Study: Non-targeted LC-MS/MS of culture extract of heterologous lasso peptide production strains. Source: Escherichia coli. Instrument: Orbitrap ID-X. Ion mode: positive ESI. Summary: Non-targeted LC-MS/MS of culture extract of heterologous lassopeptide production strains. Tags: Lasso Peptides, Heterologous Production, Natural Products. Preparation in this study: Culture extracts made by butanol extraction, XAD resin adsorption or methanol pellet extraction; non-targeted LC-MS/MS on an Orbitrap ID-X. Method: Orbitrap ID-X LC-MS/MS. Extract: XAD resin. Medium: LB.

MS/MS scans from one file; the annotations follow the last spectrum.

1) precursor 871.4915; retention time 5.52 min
msms = [(120.081, 5, "C8H10N+"), (132.102, 4, "C6H14NO2+"), (141.102, 3), (171.113, 3), (183.113, 3), (183.149, 3), (199.108, 35, "C9H15N2O3+"), (201.123, 3), (213.087, 3), (217.134, 42, "C13H17N2O+"), (227.103, 98, "C10H15N2O4+"), (231.171, 12, "C11H23N2O3+"), (243.135, 5), (245.129, 23, "C14H17N2O2+"), (268.166, 7, "C13H22N3O3+"), (273.161, 3), (298.177, 4), (316.166, 3), (326.172, 58), (342.184, 4), (344.188, 3), (374.173, 5), (387.241, 5), (415.235, 5), (417.178, 7), (439.255, 5), (457.267, 100), (471.225, 15), (496.276, 3), (542.296, 5), (570.294, 15), (604.334, 7, "C30H46N5O8+"), (641.331, 5), (701.387, 74), (740.398, 15), (871.489, 17, "C43H67N8O11+ (precursor)")]
2) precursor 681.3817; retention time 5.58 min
msms = [(86.096, 12, "C5H12N+"), (167.082, 8, "C8H11N2O2+"), (178.123, 4, "C11H16NO+"), (183.149, 3), (184.108, 9, "C8H14N3O2+"), (195.077, 7, "C9H11N2O3+"), (212.103, 58, "C9H14N3O3+"), (214.144, 15, "C11H20NO3+"), (229.155, 100, "C11H21N2O3+"), (242.139, 3), (244.129, 7, "C10H18N3O4+"), (245.133, 3), (264.134, 3), (309.147, 6, "C16H17N6O+"), (326.171, 2), (339.193, 3), (343.198, 4), (377.219, 2), (423.224, 5), (440.250, 48)]
3) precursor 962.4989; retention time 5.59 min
msms = [(120.081, 11, "C8H10N+"), (199.108, 27, "C9H15N2O3+"), (217.134, 43, "C13H17N2O+"), (219.149, 8, "C13H19N2O+"), (223.108, 8, "C11H15N2O3+"), (226.119, 6, "C10H16N3O3+"), (227.103, 100, "C10H15N2O4+"), (229.155, 4), (244.130, 5), (245.129, 26, "C14H17N2O2+"), (247.145, 7, "C14H19N2O2+"), (268.166, 7, "C13H22N3O3+"), (298.177, 8), (308.161, 3), (322.177, 7), (325.187, 6), (326.172, 76), (374.172, 8), (387.239, 4), (415.234, 4), (425.234, 4), (445.245, 9), (471.224, 21), (473.240, 16), (542.294, 7), (548.271, 67), (570.292, 23), (641.330, 7), (695.342, 4), (712.399, 3), (717.360, 9), (740.396, 22), (748.479, 4), (792.390, 64), (887.463, 10, "C46H63N8O10+ (C2H5NO2 lost)"), (962.500, 25, "C48H68N9O12+ (precursor)")]
4) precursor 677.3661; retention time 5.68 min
msms = [(86.096, 41, "C5H12N+"), (89.060, 6), (98.060, 5, "C5H8NO+"), (116.071, 6, "C5H10NO2+"), (120.081, 46, "C8H10N+"), (127.087, 65, "C6H11N2O+"), (155.082, 79, "C7H11N2O2+"), (165.066, 9, "C8H9N2O2+"), (183.149, 100, "C10H19N2O+"), (211.145, 34, "C11H19N2O2+"), (217.134, 46, "C13H17N2O+"), (229.155, 38, "C11H21N2O3+"), (240.171, 18, "C12H22N3O2+"), (244.130, 8, "C10H18N3O4+"), (245.129, 22, "C14H17N2O2+"), (252.135, 13, "C12H18N3O3+"), (268.166, 24, "C13H22N3O3+"), (279.171, 10, "C15H23N2O3+"), (284.140, 10, "C16H18N3O2+"), (285.198, 5, "C18H25N2O+"), (302.151, 12, "C16H20N3O3+"), (322.156, 4, "C19H20N3O2+"), (337.224, 54, "C17H29N4O3+"), (341.183, 7, "C15H25N4O5+"), (342.185, 8, "C24H24NO+"), (350.150, 6, "C20H20N3O3+"), (365.219, 31, "C18H29N4O4+"), (371.208, 5, "C20H27N4O3+"), (376.224, 33, "C20H30N3O4+"), (399.204, 6), (433.245, 22, "C22H33N4O5+"), (484.292, 24, "C26H38N5O4+"), (512.287, 27, "C27H38N5O5+"), (530.297, 35, "C27H40N5O6+"), (540.282, 5, "C28H38N5O6+"), (677.365, 64, "C36H49N6O7+ (precursor)")]
5) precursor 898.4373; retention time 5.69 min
msms = [(120.081, 49, "C8H10N+"), (136.076, 24, "C8H10NO+"), (166.087, 6, "C9H12NO2+"), (169.134, 41, "C9H17N2O+"), (181.098, 4, "C9H13N2O2+"), (197.129, 25, "C10H17N2O2+"), (199.108, 4, "C9H15N2O3+"), (209.093, 4, "C10H13N2O3+"), (217.134, 61, "C13H17N2O+"), (226.119, 2), (227.103, 3), (229.119, 4), (229.155, 4, "C11H21N2O3+"), (233.129, 38, "C13H17N2O2+"), (245.129, 35, "C14H17N2O2+"), (261.124, 34, "C14H17N2O3+"), (263.139, 3), (265.119, 2), (293.115, 4), (313.156, 41, "C18H21N2O3+"), (314.187, 5, "C18H24N3O2+"), (326.172, 42), (342.182, 21, "C19H24N3O3+"), (360.192, 18), (390.168, 2), (391.199, 3), (410.209, 60), (423.225, 3), (461.241, 14), (489.235, 76), (539.251, 10), (586.287, 3, "C29H40N5O8+"), (705.361, 2), (733.355, 6, "C38H49N6O9+"), (735.372, 6), (898.434, 100, "C47H60N7O11+ (precursor)")]
6) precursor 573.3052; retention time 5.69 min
msms = [(120.081, 4, "C8H10N+"), (127.087, 8, "C6H11N2O+"), (136.076, 2), (153.066, 2), (155.082, 5, "C7H11N2O2+"), (170.092, 5, "C7H12N3O2+"), (183.150, 6, "C10H19N2O+"), (197.128, 2), (198.088, 20, "C8H12N3O3+"), (211.144, 2), (217.134, 13, "C13H17N2O+"), (229.155, 100, "C11H21N2O3+"), (230.114, 2), (245.129, 2), (274.156, 9, "C15H20N3O2+"), (302.150, 2), (317.161, 13), (345.156, 5, "C17H21N4O4+"), (473.275, 2)]
7) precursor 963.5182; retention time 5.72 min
msms = [(120.081, 20, "C8H10N+"), (132.081, 4, "C9H10N+"), (136.076, 14, "C8H10NO+"), (169.134, 23, "C9H17N2O+"), (183.150, 7, "C10H19N2O+"), (197.129, 15, "C10H17N2O2+"), (201.139, 8, "C13H17N2+"), (211.144, 5, "C11H19N2O2+"), (217.134, 40, "C13H17N2O+"), (229.155, 10, "C11H21N2O3+"), (231.171, 8, "C11H23N2O3+"), (233.129, 18, "C13H17N2O2+"), (233.165, 13, "C14H21N2O+"), (245.129, 44, "C14H17N2O2+"), (257.129, 8, "C15H17N2O2+"), (261.124, 17, "C14H17N2O3+"), (261.160, 4, "C15H21N2O2+"), (326.172, 25), (326.209, 5), (342.182, 10, "C19H24N3O3+"), (358.213, 18, "C20H28N3O3+"), (360.193, 10), (384.233, 4), (411.204, 6), (424.256, 5), (427.256, 10), (441.251, 5), (461.240, 6), (475.292, 29), (489.235, 34), (604.336, 4), (621.341, 6), (733.354, 7), (818.444, 5, "C43H60N7O9+"), (846.436, 12, "C44H60N7O10+"), (963.518, 100, "C49H71N8O12+ (precursor)")]
8) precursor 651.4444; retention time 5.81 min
msms = [(86.096, 64, "C5H12N+"), (98.060, 3), (116.071, 3), (126.054, 3), (140.143, 2), (169.134, 43, "C9H17N2O+"), (183.149, 97, "C10H19N2O+"), (185.165, 4), (197.129, 64, "C10H17N2O2+"), (197.150, 2), (199.181, 3), (211.144, 100, "C11H19N2O2+"), (213.160, 2), (229.155, 97, "C11H21N2O3+"), (231.171, 7, "C11H23N2O3+"), (237.196, 2), (241.155, 3), (244.130, 5, "C10H18N3O4+"), (264.206, 2), (282.219, 2), (292.203, 11, "C16H26N3O2+"), (296.234, 5, "C16H30N3O2+"), (306.218, 3), (308.198, 3), (310.213, 97, "C16H28N3O3+"), (324.229, 58, "C17H30N3O3+"), (328.224, 44, "C16H30N3O4+"), (342.239, 7, "C17H32N3O4+"), (395.303, 56, "C21H39N4O3+"), (421.283, 4), (423.297, 90, "C22H39N4O4+"), (441.308, 5, "C22H41N4O5+"), (651.444, 31, "C33H59N6O7+ (precursor)")]

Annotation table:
1 (871.4915): Ion C43H67N8O11+, likely [M+H]+ of C43H66N8O11; structure open.
2 (681.3817): Ion C32H53N6O10+, likely [M+H]+ of C32H52N6O10; structure open. (p = 0.90)
3 (962.4989): Ion C48H68N9O12+, likely [M+H]+ of C48H67N9O12; structure open. Class: Carboxylic acids and derivatives. (p = 0.91).
Possible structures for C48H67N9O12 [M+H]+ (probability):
CC(NC(=O)C(N)C(C)C)C(=O)N1CCCC1C(=O)NC(Cc1ccccc1)C(=O)N1CCCC1C(=O)NC(CCC(=O)O)C(=O)NC(C(=O)NC(Cc1ccccc1)C(=O)NCC(=O)O)C(C)C (in silico): 11%
other: 89%
4 (677.3661): Ion C36H49N6O7+, likely [M+H]+ of C36H48N6O7; structure open. Class: Polypeptides. (p = 0.93)
5 (898.4373): Ion C47H60N7O11+, likely [M+H]+ of C47H59N7O11; structure open. Class: Carboxylic acids and derivatives.
6 (573.3052): Ion C28H41N6O7+, likely [M+H]+ of C28H40N6O7; structure open. (p = 1.00)
7 (963.5182): Ion C49H71N8O12+, likely [M+H]+ of C49H70N8O12; structure open.
8 (651.4444): Ion C33H59N6O7+, likely [M+H]+ of C33H58N6O7; structure open.
